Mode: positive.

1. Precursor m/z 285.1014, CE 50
strong (>30%): 221.1031 [C10H13N4O2+] 82.0525 110.0711 [C5H8N3+] 193.1078 [C9H13N4O+] 148.0872 [C8H10N3+]
medium (5-30%): 140.1430 176.0813 [C9H10N3O+] 165.0770 [C7H9N4O+] 95.0600 [C5H7N2+] 193.0720 [C8H9N4O2+] 109.0635 [C5H7N3+•] 84.0810 [C5H10N+] 81.0448 [C4H5N2+] 285.1011 [precursor] 111.8476 55.0185 [C3H3O+]
Interpretation: C11H17N4O3S+; most likely C11H16N4O3S as [M+H]+. No structure assigned. Elutes at 7.3 min.
Chance of each structure for C11H16N4O3S [M+H]+: C[S+]([O-])CCC1NC(=O)C(Cc2cnc[nH]2)NC1=O (in silico) (0.14) | something else (0.86)

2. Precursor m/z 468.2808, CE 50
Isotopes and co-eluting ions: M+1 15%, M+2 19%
strong (>30%): 70.0650 [C4H8N+]
medium (5-30%): 86.0963 [C5H12N+] 84.0807 [C5H10N+] 181.0969 [C9H13N2O2+] 84.0443 [C4H6NO+] 86.9088 130.0861 [C6H12NO2+] 209.0918 [C10H13N2O3+] 147.1129 [C6H15N2O2+] 468.2843 [precursor] 129.1023 [C6H13N2O+]
weak (<5%): 417.4641 391.3297
Interpretation: C22H38N5O6+; most likely C22H37N5O6 as [M+H]+. No structure assigned. Elutes at 7.4 min.
Chance of each structure for C22H37N5O6 [M+H]+: CCC(C)C(NC(=O)C1CCCN1C(=O)C1CCC(=O)N1)C(=O)NC(CCCCN)C(=O)O (in silico) (0.08) | CC(C)CC(NC(=O)C1CCCN1C(=O)C1CCC(=O)N1)C(=O)NC(CCCCN)C(=O)O (in silico) (0.07) | something else (0.85)

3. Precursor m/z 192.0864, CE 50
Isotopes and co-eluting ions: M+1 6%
strong (>30%): 146.0812 [C6H12NO3+] 57.0334 [C3H5O+] 88.0392 [C3H6NO2+] 56.0494 [C3H6N+]
medium (5-30%): 104.0703 [C4H10NO2+] 192.0865 [precursor] 100.0396 [C4H6NO2+] 86.0598 [C4H8NO+]
weak (<5%): 174.0759 [C7H12NO4+] 98.0602 [C5H8NO+] 71.9367 50.0301 177.1519
Interpretation: C7H14NO5+; most likely C7H13NO5 as [M+H]+. No structure assigned. Elutes at 7.4 min.
Chance of each structure for C7H13NO5 [M+H]+: CC1(C(=O)O)NC(CO)(CO)CO1 (0.34) | something else (0.66)

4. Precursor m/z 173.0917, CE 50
strong (>30%): 84.0442 [C4H6NO+] 86.0963 [C5H12N+] 128.1067 60.0443 [C2H6NO+] 44.0494 [C2H6N+] 130.0497 [C5H8NO3+] 87.0551 [C3H7N2O+] 56.0494 [C3H6N+] 69.0697 [C5H9+] 110.0962
medium (5-30%): 72.0807 [C4H10N+] 58.0651 [C3H8N+] 84.0807 [C5H10N+] 101.0707 [C4H9N2O+] 55.0541 [C4H7+] 70.0286 [C3H4NO+] 173.0921 [precursor] 108.0803
Interpretation: Composition C7H13N2O3+; not identified further. Elutes at 7.4 min.

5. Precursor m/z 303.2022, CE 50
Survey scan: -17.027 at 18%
strong (>30%): 84.0807 [C5H10N+] 127.0865 [C6H11N2O+] 86.0962 [C5H12N+]
medium (5-30%): 70.0650 [C4H8N+] 240.1704 [C12H22N3O2+] 56.0495 [C3H6N+] 100.0754 [C5H10NO+] 132.1009 [C6H14NO2+] 98.0599 [C5H8NO+] 212.8970
Interpretation: C13H27N4O4+; most likely C13H26N4O4 as [M+H]+. No structure assigned. Elutes at 7.4 min.
Chance of each structure for C13H26N4O4 [M+H]+: CC(C)CC(NC(=O)C(N)CCCCNC(N)=O)C(=O)O (in silico) (0.08) | CCC(C)C(NC(=O)C(N)CCCCNC(N)=O)C(=O)O (in silico) (0.08) | something else (0.84)

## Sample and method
Source: Escherichia coli
Mass spectrometer: Thermo Orbitrap Exploris 240
Run details: strain: clinical isolate; time: 2 h; dose: 4x MIC; material: culture supernatant
Study: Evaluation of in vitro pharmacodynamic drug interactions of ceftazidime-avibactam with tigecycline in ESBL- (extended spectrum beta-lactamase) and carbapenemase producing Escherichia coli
